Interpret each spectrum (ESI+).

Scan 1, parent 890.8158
Strong (> 40 %) | 591.5350 [C38H71O4+],603.5348 [C39H71O4+]
Medium (10–40 %) | 95.0853 [C7H11+],109.1010 [C8H13+],265.2527 [C18H33O+],577.5190 [C37H69O4+],589.5196 [C38H69O4+],593.5503 [C38H73O4+],617.5511 [C40H73O4+]
Weak (≤ 10 %) | 97.1010 [C7H13+],121.1012 [C9H13+],123.1168 [C9H15+],135.1169 [C10H15+],605.5506 [C39H73O4+]
[M+NH4]+ of TG 53:2, C56H104O6 (rule-based lipid annotation). Eluted at 28.4 min.

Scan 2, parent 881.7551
Strong (> 40 %) | 881.7559 [precursor]
Medium (10–40 %) | 577.5190 [C37H69O4+],599.5009,625.5168 [C39H70NaO4+]
Weak (≤ 10 %) | 95.0854 [C7H11+],109.1011 [C8H13+],239.2373 [C16H31O+],265.2526 [C18H33O+],575.5035 [C37H67O4+],579.5342,597.4853 [C37H66NaO4+],601.5181,603.5344
Ion C55H102NaO6+, likely [M+Na]+ of C55H102O6; structure open. Likely class: Glycerolipids. Eluted at 28.2 min.

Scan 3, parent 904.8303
Strong (> 40 %) | 603.5349 [C39H71O4+],605.5506 [C39H73O4+]
Medium (10–40 %) | 95.0853 [C7H11+],109.1011 [C8H13+],265.2528 [C18H33O+]
Weak (≤ 10 %) | 97.1010 [C7H13+],121.1012 [C9H13+],135.1169 [C10H15+],247.2422 [C18H31+],339.2896 [C21H39O3+],341.3051 [C21H41O3+],577.5190 [C37H69O4+],607.5658 [C39H75O4+],631.5664 [C41H75O4+]
Lipid: TG 54:2 (C57H106O6, [M+NH4]+). Eluted at 28.8 min.

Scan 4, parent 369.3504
Strong (> 40 %) | 369.3518 [precursor]
Medium (10–40 %) | 135.1170 [C10H15+],147.1169 [C11H15+],161.1325 [C12H17+]
Weak (≤ 10 %) | 95.0853 [C7H11+],109.1011 [C8H13+],149.1326 [C11H17+],175.1482 [C13H19+],189.1641 [C14H21+],203.1795 [C15H23+],215.1794 [C16H23+],243.2108 [C18H27+],257.2266 [C19H29+],259.2422 [C19H31+]
Ion formula C27H45+; adduct and structure open. Likely class: Steroids and steroid derivatives. Eluted at 28.7 min.

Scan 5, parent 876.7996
Strong (> 40 %) | 577.5187 [C37H69O4+],603.5344 [C39H71O4+]
Medium (10–40 %) | 95.0853 [C7H11+],265.2526 [C18H33O+],579.5336 [C37H71O4+]
Weak (≤ 10 %) | 97.1010 [C7H13+],109.1010 [C8H13+],121.1011 [C9H13+],123.1167 [C9H15+],135.1169 [C10H15+],239.2370 [C16H31O+],247.2421 [C18H31+],313.2735 [C19H37O3+],575.5042 [C37H67O4+]
[M+NH4]+ of TG 52:2, C55H102O6 (rule-based lipid annotation). Only the total of carbons and double bonds is known. Eluted at 28.3 min.

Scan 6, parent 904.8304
Strong (> 40 %) | 603.5349 [C39H71O4+],605.5510 [C39H73O4+]
Medium (10–40 %) | 95.0853 [C7H11+],265.2526 [C18H33O+],577.5191 [C37H69O4+],631.5659 [C41H75O4+]
Weak (≤ 10 %) | 97.1011 [C7H13+],109.1011 [C8H13+],111.1166 [C8H15+],121.1012 [C9H13+],123.1165 [C9H15+],135.1170 [C10H15+],149.1322,247.2426 [C18H31+]
triacylglycerol; TG 54:2; C57H106O6; [M+NH4]+. Eluted at 28.5 min.

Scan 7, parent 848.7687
Strong (> 40 %) | 549.4876 [C35H65O4+],551.5032 [C35H67O4+],575.5035 [C37H67O4+]
Medium (10–40 %) | 95.0853 [C7H11+],109.1010 [C8H13+],239.2367 [C16H31O+],313.2735 [C19H37O3+],577.5184 [C37H69O4+]
Weak (≤ 10 %) | 97.1009 [C7H13+],121.1011 [C9H13+],123.1167 [C9H15+],135.1169 [C10H15+],263.2372 [C18H31O+],603.5351 [C39H71O4+]
[M+NH4]+ of TG 50:2, C53H98O6 (rule-based lipid annotation). Sum composition; the individual chains are not resolved. Eluted at 27.9 min.

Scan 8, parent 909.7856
Strong (> 40 %) | 909.7883 [precursor]
Medium (10–40 %) | 605.5513 [C39H73O4+],627.5326
Weak (≤ 10 %) | 265.2527 [C18H33O+],577.5193 [C37H69O4+],599.5017,603.5354 [C39H71O4+],604.5394,606.5540,625.5171 [C39H70NaO4+],626.5213,628.5363,631.5664 [C41H75O4+],653.5486 [C41H74NaO4+]
Ion C57H106NaO6+, likely [M+Na]+ of C57H106O6; structure open. Likely class: Glycerolipids. Eluted at 28.5 min.

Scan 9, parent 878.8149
Strong (> 40 %) | 577.5186 [C37H69O4+],579.5340 [C37H71O4+],605.5503 [C39H73O4+]
Medium (10–40 %) | 95.0853 [C7H11+],109.1009 [C8H13+],265.2526 [C18H33O+]
Weak (≤ 10 %) | 97.1009 [C7H13+],123.1167 [C9H15+],239.2373 [C16H31O+],551.5065,575.5005,597.4839,601.5186,623.5001
Level 3: TG 52:1 | C55H104O6 | [M+NH4]+. Eluted at 28.5 min.

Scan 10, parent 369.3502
Strong (> 40 %) | 369.3516 [precursor]
Medium (10–40 %) | 135.1168 [C10H15+],147.1168 [C11H15+],161.1325 [C12H17+]
Weak (≤ 10 %) | 109.1010 [C8H13+],149.1325 [C11H17+],175.1481 [C13H19+],189.1638 [C14H21+],215.1794 [C16H23+],233.2263 [C17H29+],243.2107 [C18H27+],257.2263 [C19H29+],259.2419 [C19H31+],287.2732 [C21H35+ loss of C6H10]
Ion formula C27H45+; adduct and structure open. Likely class: Steroids and steroid derivatives. Eluted at 29.0 min.

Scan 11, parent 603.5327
Strong (> 40 %) | 603.5349 [precursor]
Medium (10–40 %) | 95.0853 [C7H11+],97.1010 [C7H13+],109.1011 [C8H13+],121.1012 [C9H13+],123.1169 [C9H15+],135.1170 [C10H15+],149.1326 [C11H17+],247.2423 [C18H31+],265.2527 [C18H33O+]
Weak (≤ 10 %) | 93.0696 [C7H9+],107.0855 [C8H11+],111.1168 [C8H15+],163.1482 [C12H19+]
Ion formula C39H71O4+; adduct and structure open. Likely class: Glycerolipids. Eluted at 28.1 min.

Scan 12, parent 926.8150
Strong (> 40 %) | 605.5510 [C39H73O4+]
Medium (10–40 %) | 91.0540 [C7H7+],95.0853 [C7H11+],109.1011 [C8H13+],119.0855 [C9H11+],121.1012 [C9H13+],133.1013 [C10H13+],203.1796 [C15H23+],265.2528 [C18H33O+],339.2895 [C21H39O3+],341.3051 [C21H41O3+],603.5352 [C39H71O4+],625.5194 [C41H69O4+],627.5349 [C41H71O4+]
triacylglycerol; TG 56:5; C59H104O6; [M+NH4]+. Sum composition; the individual chains are not resolved. Eluted at 27.9 min.

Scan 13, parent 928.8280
Strong (> 40 %) | 601.5195 [C39H69O4+],603.5349 [C39H71O4+],629.5508 [C41H73O4+],631.5661 [C41H75O4+]
Medium (10–40 %) | 95.0853 [C7H11+],109.1011 [C8H13+],121.1012 [C9H13+],123.1168 [C9H15+],135.1169 [C10H15+],265.2526 [C18H33O+],605.5508 [C39H73O4+],627.5344 [C41H71O4+]
Weak (≤ 10 %) | 97.1010 [C7H13+],149.1326 [C11H17+]
[M+NH4]+ of TG 56:4, C59H106O6 (rule-based lipid annotation). Eluted at 28.1 min.

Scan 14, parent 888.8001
Strong (> 40 %) | 589.5191 [C38H69O4+],591.5344 [C38H71O4+],601.5192 [C39H69O4+]
Medium (10–40 %) | 95.0852 [C7H11+],109.1010 [C8H13+],121.1011 [C9H13+],123.1167 [C9H15+],135.1167 [C10H15+],263.2366 [C18H31O+],265.2524 [C18H33O+],575.5029 [C37H67O4+],603.5340 [C39H71O4+],615.5349 [C40H71O4+]
Weak (≤ 10 %) | 97.1009 [C7H13+]
Level 3: TG 53:3 | C56H102O6 | [M+NH4]+. Eluted at 28.0 min.

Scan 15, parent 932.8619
Strong (> 40 %) | 633.5759
Medium (10–40 %) | 577.5302,603.5767,605.5496 [C39H73O4+],631.6395 [C43H83O2+],659.6019,915.8286
Weak (≤ 10 %) | 549.5135,575.5140,661.5852
triacylglycerol; TG 56:2; C59H110O6; [M+NH4]+. Eluted at 29.1 min.

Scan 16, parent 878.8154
Strong (> 40 %) | 577.5189 [C37H69O4+],579.5345 [C37H71O4+],605.5507 [C39H73O4+]
Medium (10–40 %) | 95.0853 [C7H11+],109.1010 [C8H13+],265.2525 [C18H33O+]
Weak (≤ 10 %) | 97.1010 [C7H13+],111.1167 [C8H15+],121.1013 [C9H13+],123.1168 [C9H15+],135.1170 [C10H15+],137.1324 [C10H17+],239.2367 [C16H31O+],267.2684 [C18H35O+]
[M+NH4]+ of TG 52:1, C55H104O6 (rule-based lipid annotation). Eluted at 28.6 min.

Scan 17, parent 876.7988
Strong (> 40 %) | 577.5189 [C37H69O4+],603.5350 [C39H71O4+]
Medium (10–40 %) | 265.2525 [C18H33O+]
Weak (≤ 10 %) | 95.0853 [C7H11+],97.1011 [C7H13+],109.1009 [C8H13+],111.1165,121.1012 [C9H13+],123.1168 [C9H15+],135.1168 [C10H15+],149.1323,239.2367 [C16H31O+],247.2422 [C18H31+],339.2886
Level 3: TG 52:2 | C55H102O6 | [M+NH4]+. Eluted at 28.0 min.

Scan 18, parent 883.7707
Strong (> 40 %) | 883.7726 [precursor]
Medium (10–40 %) | 577.5195 [C37H69O4+],599.5013 [C37H68NaO4+],605.5511 [C39H73O4+],627.5326 [C39H72NaO4+]
Weak (≤ 10 %) | 265.2525 [C18H33O+],578.5234,579.5350 [C37H71O4+],580.5386,600.5049,601.5175,602.5203,606.5542,628.5366
Ion C55H104NaO6+, likely [M+Na]+ of C55H104O6; structure open. Likely class: Glycerolipids. Eluted at 28.5 min.

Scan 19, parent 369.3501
Strong (> 40 %) | 369.3516 [precursor]
Medium (10–40 %) | 109.1010 [C8H13+],135.1168 [C10H15+],147.1168 [C11H15+],161.1324 [C12H17+]
Weak (≤ 10 %) | 95.0853 [C7H11+],149.1325 [C11H17+],175.1480 [C13H19+],189.1639 [C14H21+],215.1793 [C16H23+],243.2105 [C18H27+],257.2264 [C19H29+],259.2420 [C19H31+],287.2730 [C21H35+ loss of C6H10]
Ion formula C27H45+; adduct and structure open. Likely class: Steroids and steroid derivatives. Eluted at 28.0 min.

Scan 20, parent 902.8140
Strong (> 40 %) | 603.5346 [C39H71O4+]
Medium (10–40 %) | 95.0853 [C7H11+],265.2526 [C18H33O+],601.5195 [C39H69O4+],605.5507 [C39H73O4+]
Weak (≤ 10 %) | 97.1009 [C7H13+],109.1010 [C8H13+],121.1010 [C9H13+],123.1167 [C9H15+],135.1167 [C10H15+],149.1325 [C11H17+],247.2421 [C18H31+],263.2371 [C18H31O+],339.2893 [C21H39O3+]
triacylglycerol; TG 54:3; C57H104O6; [M+NH4]+. Eluted at 28.2 min.

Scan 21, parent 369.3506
Strong (> 40 %) | 369.3516 [precursor]
Medium (10–40 %) | 135.1169 [C10H15+],147.1168 [C11H15+],161.1324 [C12H17+]
Weak (≤ 10 %) | 95.0853 [C7H11+],109.1010 [C8H13+],149.1325 [C11H17+],175.1481 [C13H19+],189.1642 [C14H21+],203.1795 [C15H23+],215.1796 [C16H23+],233.2265 [C17H29+],243.2107 [C18H27+],259.2418 [C19H31+]
Ion formula C27H45+; adduct and structure open. Likely class: Steroids and steroid derivatives. Eluted at 28.5 min.

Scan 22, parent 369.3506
Strong (> 40 %) | 369.3517 [precursor]
Medium (10–40 %) | 135.1169 [C10H15+],147.1168 [C11H15+],161.1325 [C12H17+]
Weak (≤ 10 %) | 95.0853 [C7H11+],109.1010 [C8H13+],149.1324 [C11H17+],175.1480 [C13H19+],189.1639 [C14H21+],215.1793 [C16H23+],233.2267 [C17H29+],243.2108 [C18H27+],257.2264 [C19H29+],259.2422 [C19H31+]
Ion formula C27H45+; adduct and structure open. Likely class: Steroids and steroid derivatives. Eluted at 29.1 min.

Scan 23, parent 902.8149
Strong (> 40 %) | 603.5347 [C39H71O4+]
Medium (10–40 %) | 95.0853 [C7H11+],109.1011 [C8H13+],265.2527 [C18H33O+],601.5198 [C39H69O4+],605.5507 [C39H73O4+]
Weak (≤ 10 %) | 97.1010 [C7H13+],121.1012 [C9H13+],123.1168 [C9H15+],135.1169 [C10H15+],247.2422 [C18H31+],339.2893 [C21H39O3+],579.5353 [C37H71O4+],629.5505 [C41H73O4+]
Lipid: TG 54:3 (C57H104O6, [M+NH4]+). Eluted at 28.4 min.

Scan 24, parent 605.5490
Strong (> 40 %) | 605.5505 [precursor]
Medium (10–40 %) | 95.0853 [C7H11+],97.1010 [C7H13+],109.1010 [C8H13+],121.1011 [C9H13+],123.1168 [C9H15+],135.1169 [C10H15+],265.2526 [C18H33O+]
Weak (≤ 10 %) | 111.1168 [C8H15+],137.1325 [C10H17+],149.1325 [C11H17+],151.1482 [C11H19+],247.2422 [C18H31+],267.2685 [C18H35O+]
Ion formula C39H73O4+; adduct and structure open. Likely class: Glycerolipids. Eluted at 28.6 min.

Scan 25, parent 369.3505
Strong (> 40 %) | 369.3519 [precursor]
Medium (10–40 %) | 147.1169 [C11H15+],161.1326 [C12H17+]
Weak (≤ 10 %) | 95.0853 [C7H11+],109.1011 [C8H13+],135.1170 [C10H15+],149.1325 [C11H17+],175.1482 [C13H19+],189.1640 [C14H21+],215.1794 [C16H23+],243.2109 [C18H27+],257.2265 [C19H29+],259.2422 [C19H31+],287.2733 [C21H35+ loss of C6H10]
Ion formula C27H45+; adduct and structure open. Likely class: Steroids and steroid derivatives. Eluted at 28.8 min.

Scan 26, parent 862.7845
Strong (> 40 %) | 563.5038 [C36H67O4+],565.5189 [C36H69O4+],575.5039 [C37H67O4+],577.5192 [C37H69O4+],589.5195 [C38H69O4+]
Medium (10–40 %) | 95.0853 [C7H11+],97.1010 [C7H13+],109.1010 [C8H13+],121.1012 [C9H13+],123.1168 [C9H15+],135.1167 [C10H15+],265.2525 [C18H33O+],591.5338 [C38H71O4+],603.5352 [C39H71O4+]
Lipid: TG 51:2 (C54H100O6, [M+NH4]+). Eluted at 28.0 min.

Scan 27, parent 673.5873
Strong (> 40 %) | 305.2450 [C18H34NaO2+],673.5892 [precursor]
Medium (10–40 %) | 161.1324 [C12H17+],369.3516 [C27H45+]
Weak (≤ 10 %) | 95.0853,109.1009 [C8H13+],123.1166,135.1169 [C10H15+],147.1167 [C11H15+],149.1325 [C11H17+],175.1482 [C13H19+],215.1798,243.2106,259.2415
Ion C45H78NaO2+, likely [M+Na]+ of C45H78O2; structure open. Likely class: Steroids and steroid derivatives. Eluted at 29.1 min.

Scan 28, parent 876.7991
Strong (> 40 %) | 577.5186 [C37H69O4+],603.5345 [C39H71O4+]
Medium (10–40 %) | 95.0852 [C7H11+],265.2526 [C18H33O+],575.5042 [C37H67O4+],579.5342 [C37H71O4+]
Weak (≤ 10 %) | 97.1010 [C7H13+],109.1010 [C8H13+],121.1011 [C9H13+],123.1168 [C9H15+],135.1168 [C10H15+],239.2368 [C16H31O+],247.2423 [C18H31+],339.2898
triacylglycerol; TG 52:2; C55H102O6; [M+NH4]+. Eluted at 28.2 min.

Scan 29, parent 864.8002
Strong (> 40 %) | 565.5194 [C36H69O4+],577.5192 [C37H69O4+],591.5352 [C38H71O4+]
Medium (10–40 %) | 95.0854 [C7H11+],109.1011 [C8H13+],265.2526 [C18H33O+]
Weak (≤ 10 %) | 97.1010 [C7H13+],111.1168 [C8H15+],123.1168 [C9H15+],135.1169 [C10H15+],137.1326 [C10H17+],239.2371 [C16H31O+],563.5048 [C36H67O4+],605.5512 [C39H73O4+]
triacylglycerol; TG 51:1; C54H102O6; [M+NH4]+. Eluted at 28.2 min.

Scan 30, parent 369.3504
Strong (> 40 %) | 369.3519 [precursor]
Medium (10–40 %) | 135.1170 [C10H15+],147.1170 [C11H15+],161.1326 [C12H17+]
Weak (≤ 10 %) | 109.1011 [C8H13+],149.1326 [C11H17+],175.1482 [C13H19+],189.1640 [C14H21+],215.1795 [C16H23+],233.2267 [C17H29+],243.2109 [C18H27+],257.2265 [C19H29+],259.2423 [C19H31+],287.2734 [C21H35+ loss of C6H10]
Ion formula C27H45+; adduct and structure open. Likely class: Steroids and steroid derivatives. Eluted at 28.2 min.

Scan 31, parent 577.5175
Strong (> 40 %) | 577.5189 [precursor]
Medium (10–40 %) | 95.0853 [C7H11+],97.1010 [C7H13+],109.1011 [C8H13+],121.1012 [C9H13+],123.1168 [C9H15+],135.1170 [C10H15+],239.2370 [C16H31O+],265.2527 [C18H33O+]
Weak (≤ 10 %) | 111.1168 [C8H15+],137.1326 [C10H17+],149.1326 [C11H17+],151.1482 [C11H19+],247.2422 [C18H31+]
Ion formula C37H69O4+; adduct and structure open. Likely class: Glycerolipids. Eluted at 28.6 min.

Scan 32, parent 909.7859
Strong (> 40 %) | 909.7879 [precursor]
Medium (10–40 %) | 605.5512 [C39H73O4+],625.5172 [C39H70NaO4+],627.5327
Weak (≤ 10 %) | 95.0854 [C7H11+],265.2528 [C18H33O+],603.5353 [C39H71O4+],604.5397,606.5536,607.5668 [C39H75O4+],626.5207,628.5363,629.5483,653.5496 [C41H74NaO4+]
Ion C57H106NaO6+, likely [M+Na]+ of C57H106O6; structure open. Likely class: Glycerolipids. Eluted at 28.7 min.

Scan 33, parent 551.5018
Strong (> 40 %) | 95.0853 [C7H11+],551.5034 [precursor]
Medium (10–40 %) | 97.1010 [C7H13+],109.1011 [C8H13+],123.1169 [C9H15+],137.1326 [C10H17+],239.2370 [C16H31O+]
Weak (≤ 10 %) | 99.0804,111.1168 [C8H15+],125.1326 [C9H17+],151.1481 [C11H19+],165.1638 [C12H21+],221.2268 [C16H29+],495.2653
Ion formula C35H67O4+; adduct and structure open. Likely class: Glycerolipids. Eluted at 28.1 min.

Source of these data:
Instrument: LTQ Velos ETD
Run type: pooled QC
Method: LC-MS/MS lipidomics positive mode
Data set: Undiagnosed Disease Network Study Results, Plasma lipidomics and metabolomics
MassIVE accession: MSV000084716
